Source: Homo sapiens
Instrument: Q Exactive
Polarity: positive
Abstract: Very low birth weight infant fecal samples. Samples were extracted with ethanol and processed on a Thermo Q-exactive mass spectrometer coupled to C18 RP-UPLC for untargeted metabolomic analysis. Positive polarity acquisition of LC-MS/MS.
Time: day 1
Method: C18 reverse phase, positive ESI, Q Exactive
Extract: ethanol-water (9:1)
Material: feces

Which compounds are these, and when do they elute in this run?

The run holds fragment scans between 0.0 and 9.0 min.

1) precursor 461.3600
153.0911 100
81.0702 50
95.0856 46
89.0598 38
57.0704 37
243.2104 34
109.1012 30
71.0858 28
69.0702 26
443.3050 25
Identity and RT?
Composition C29H49O4+; not identified further. (p = 0.99). It comes off at 4.99 min.
Peaks: 57.0704 C4H9+ | 69.0702 C5H9+ | 71.0858 C5H11+ | 81.0702 C6H9+ | 95.0856 C7H11+ | 109.1012 C8H13+ | 153.0911 C9H13O2+ | 243.2104 C18H27+

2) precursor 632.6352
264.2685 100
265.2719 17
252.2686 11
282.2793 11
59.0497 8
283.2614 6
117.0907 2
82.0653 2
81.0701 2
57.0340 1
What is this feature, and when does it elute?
Head-group and chain ions give ceramide: Cer 18:1;O2/24:0, C42H83NO3, [M+H-H2O]+. It comes off at 6.17 min.
Peaks: 59.0497 C3H7O+ | 252.2686 C17H34N+ | 264.2685 C18H34N+ | 282.2793 C18H36NO+ | 283.2614 C18H35O2+

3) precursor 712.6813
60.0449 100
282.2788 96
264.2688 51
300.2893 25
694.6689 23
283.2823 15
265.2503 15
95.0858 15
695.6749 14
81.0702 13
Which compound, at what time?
Composition C44H90NO5+; not identified further. (p = 0.99). It comes off at 5.75 min.
Peaks: 60.0449 C2H6NO+ | 81.0702 C6H9+ | 95.0858 C7H11+ | 264.2688 C18H34N+ | 282.2788 C18H36NO+ | 300.2893 C18H38NO2+ | 694.6689 C44H88NO4+ (H2O lost)

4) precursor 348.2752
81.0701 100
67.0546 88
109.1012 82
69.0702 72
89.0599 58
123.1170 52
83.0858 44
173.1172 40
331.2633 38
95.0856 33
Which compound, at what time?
Likely formula C18H34O5 ([M+NH4]+, ion C18H38NO5+). (p = 0.85). It comes off at 4.02 min.
Peaks: 67.0546 C5H7+ | 69.0702 C5H9+ | 81.0701 C6H9+ | 83.0858 C6H11+ | 95.0856 C7H11+ | 109.1012 C8H13+ | 123.1170 C9H15+ | 173.1172 C9H17O3+

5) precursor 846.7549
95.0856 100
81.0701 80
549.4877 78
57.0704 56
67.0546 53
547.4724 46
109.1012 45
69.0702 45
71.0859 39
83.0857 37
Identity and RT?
Level 3: TG 50:3 | C53H96O6 | [M+NH4]+. It comes off at 5.88 min.
Peaks: 57.0704 C4H9+ | 67.0546 C5H7+ | 69.0702 C5H9+ | 71.0859 C5H11+ | 81.0701 C6H9+ | 83.0857 C6H11+ | 95.0856 C7H11+ | 109.1012 C8H13+ | 547.4724 C35H63O4+ | 549.4877 C35H65O4+

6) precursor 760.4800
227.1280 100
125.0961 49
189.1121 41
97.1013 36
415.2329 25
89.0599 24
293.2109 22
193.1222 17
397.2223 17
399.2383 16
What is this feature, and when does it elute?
Likely formula C39H66O13 ([M+NH4]+, ion C39H70NO13+). (p = 0.95). It comes off at 4.06 min.
Peaks: 89.0599 C4H9O2+ | 97.1013 C7H13+ | 125.0961 C8H13O+ | 189.1121 C9H17O4+ | 193.1222 C12H17O2+ | 227.1280 C12H19O4+ | 293.2109 C18H29O3+ | 397.2223 C21H33O7+ | 399.2383 C21H35O7+ | 415.2329 C21H35O8+

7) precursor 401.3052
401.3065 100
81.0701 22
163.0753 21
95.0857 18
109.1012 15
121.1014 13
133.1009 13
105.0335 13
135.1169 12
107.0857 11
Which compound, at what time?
Composition C26H41O3+; not identified further. (p = 0.99). It comes off at 4.21 min.
Peaks: 81.0701 C6H9+ | 95.0857 C7H11+ | 105.0335 C7H5O+ | 107.0857 C8H11+ | 109.1012 C8H13+ | 121.1014 C9H13+ | 133.1009 C10H13+ | 135.1169 C10H15+ | 163.0753 C10H11O2+ | 401.3065 C26H41O3+ (precursor)

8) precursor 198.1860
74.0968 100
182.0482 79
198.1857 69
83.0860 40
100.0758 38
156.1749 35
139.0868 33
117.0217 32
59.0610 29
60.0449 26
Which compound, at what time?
Likely formula C12H23NO ([M+H]+, ion C12H24NO+). (p = 0.90). It comes off at 6.92 min.
Possible structures for C12H23NO [M+H]+ (probability): 0.16 N-dec-9-enylacetamide, C=CCCCCCCCCNC(C)=O | 0.84 something else
Peaks: 60.0449 C2H6NO+ | 74.0968 C4H12N+ | 83.0860 C6H11+ | 100.0758 C5H10NO+ (C7H14 lost) | 156.1749 C10H22N+ (C2H2O lost) | 198.1857 C12H24NO+ (precursor)

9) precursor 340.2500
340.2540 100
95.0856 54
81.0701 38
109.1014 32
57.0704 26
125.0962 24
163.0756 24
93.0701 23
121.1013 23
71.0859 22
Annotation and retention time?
Composition C19H34NO4+; not identified further. Another ion of the same compound would help confirm this. (p = 0.91). It comes off at 3.97 min.
Peaks: 57.0704 C4H9+ | 71.0859 C5H11+ | 81.0701 C6H9+ | 93.0701 C7H9+ | 95.0856 C7H11+ | 109.1014 C8H13+ | 121.1013 C9H13+ | 125.0962 C8H13O+ | 163.0756 C10H11O2+

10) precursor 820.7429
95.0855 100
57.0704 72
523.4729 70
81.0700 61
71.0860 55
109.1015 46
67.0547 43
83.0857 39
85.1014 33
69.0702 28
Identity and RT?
triacylglycerol; TG 48:2; C51H94O6; [M+NH4]+. It comes off at 5.77 min.
Peaks: 57.0704 C4H9+ | 67.0547 C5H7+ | 69.0702 C5H9+ | 71.0860 C5H11+ | 81.0700 C6H9+ | 83.0857 C6H11+ | 85.1014 C6H13+ | 95.0855 C7H11+ | 109.1015 C8H13+ | 523.4729 C33H63O4+

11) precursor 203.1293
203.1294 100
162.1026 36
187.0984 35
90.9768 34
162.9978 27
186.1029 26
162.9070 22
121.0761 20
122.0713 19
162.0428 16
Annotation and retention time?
Composition C11H15N4+; not identified further. Another ion of the same compound would help confirm this. (p = 0.95). It comes off at 6.54 min.
Peaks: 121.0761 C7H9N2+ (C4H6N2 lost) | 122.0713 C6H8N3+ (C5H7N lost) | 162.1026 C9H12N3+ (C2H3N lost) | 186.1029 C11H12N3+ (NH3 lost) | 187.0984 C10H11N4+ (CH4 lost) | 203.1294 C11H15N4+ (precursor)

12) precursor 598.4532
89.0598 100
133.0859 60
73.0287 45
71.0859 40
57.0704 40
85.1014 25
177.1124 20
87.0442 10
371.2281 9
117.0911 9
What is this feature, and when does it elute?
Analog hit: Polidocanol | CCCCCCCCCCCCOCCOCCOCCOCCOCCOCCOCCOCCOCCO | [M+NH4]+ | delta -2.0157 | -H2. Ion C30H64NO10+, neutral C30H60O10. The formula is firmer than the structure. It comes off at 5.09 min.
Peaks: 57.0704 C4H9+ | 71.0859 C5H11+ | 85.1014 C6H13+ | 87.0442 C4H7O2+ | 89.0598 C4H9O2+ | 117.0911 C6H13O2+ | 133.0859 C6H13O3+ | 177.1124 C8H17O4+

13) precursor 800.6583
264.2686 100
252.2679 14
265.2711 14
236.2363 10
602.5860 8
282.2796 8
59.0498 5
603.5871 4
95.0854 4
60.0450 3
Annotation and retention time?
[M+H]+ of HexCer 40:1;O3, C46H89NO9. (p = 0.93). It comes off at 5.90 min.
Peaks: 59.0498 C3H7O+ | 236.2363 C16H30N+ | 252.2679 C17H34N+ | 264.2686 C18H34N+ | 282.2796 C18H36NO+ | 602.5860 C40H76NO2+

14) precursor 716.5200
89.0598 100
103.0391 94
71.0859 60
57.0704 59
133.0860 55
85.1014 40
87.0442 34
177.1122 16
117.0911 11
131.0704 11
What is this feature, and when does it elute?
Likely formula C35H70O13 ([M+NH4]+, ion C35H74NO13+). (p = 0.93). It comes off at 4.56 min.
Possible structures for C35H70O13 [M+NH4]+ (probability): 0.49 CCCCCCCCCCCCCOCCOCCOCCOCCOCCOCCOCCOCCOCCOCCOCC(=O)O | 0.51 something else
Peaks: 57.0704 C4H9+ | 71.0859 C5H11+ | 85.1014 C6H13+ | 87.0442 C4H7O2+ | 89.0598 C4H9O2+ | 103.0391 C4H7O3+ | 117.0911 C6H13O2+ | 131.0704 C6H11O3+ | 133.0860 C6H13O3+ | 177.1122 C8H17O4+

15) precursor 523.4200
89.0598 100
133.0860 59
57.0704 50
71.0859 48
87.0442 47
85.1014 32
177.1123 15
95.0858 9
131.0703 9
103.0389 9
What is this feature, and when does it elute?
Likely formula C28H58O8 ([M+H]+, ion C28H59O8+). (p = 0.96). It comes off at 4.98 min.
Possible structures for C28H58O8 [M+H]+ (probability): 0.48 CCCCCCCCCCCCCCOCCOCCOCCOCCOCCOCCOCCO | 0.03 CCCCCCCCCCCC(C)COCCOCCOCCOCCOCCOCCOCCO (in silico) | 0.49 something else
Peaks: 57.0704 C4H9+ | 71.0859 C5H11+ | 85.1014 C6H13+ | 87.0442 C4H7O2+ | 95.0858 C7H11+ | 103.0389 C4H7O3+ | 131.0703 C6H11O3+

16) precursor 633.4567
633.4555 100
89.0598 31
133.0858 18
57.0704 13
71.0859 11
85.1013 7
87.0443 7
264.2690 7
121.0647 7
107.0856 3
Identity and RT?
Likely formula C32H66O10 ([M+Na]+, ion C32H66NaO10+). Another ion of the same compound would help confirm this. (p = 0.92). It comes off at 4.93 min.
Peaks: 57.0704 C4H9+ | 71.0859 C5H11+ | 85.1013 C6H13+ | 87.0443 C4H7O2+ | 89.0598 C4H9O2+ | 107.0856 C8H11+ | 121.0647 C8H9O+ | 133.0858 C6H13O3+ | 633.4555 C32H66NaO10+ (precursor)

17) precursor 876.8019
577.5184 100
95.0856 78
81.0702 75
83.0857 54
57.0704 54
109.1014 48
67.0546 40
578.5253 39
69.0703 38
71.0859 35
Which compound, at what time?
[M+NH4]+ of TG 52:2, C55H102O6 (rule-based lipid annotation). It comes off at 5.88 min.
Peaks: 57.0704 C4H9+ | 67.0546 C5H7+ | 69.0703 C5H9+ | 71.0859 C5H11+ | 81.0702 C6H9+ | 83.0857 C6H11+ | 95.0856 C7H11+ | 109.1014 C8H13+ | 577.5184 C37H69O4+
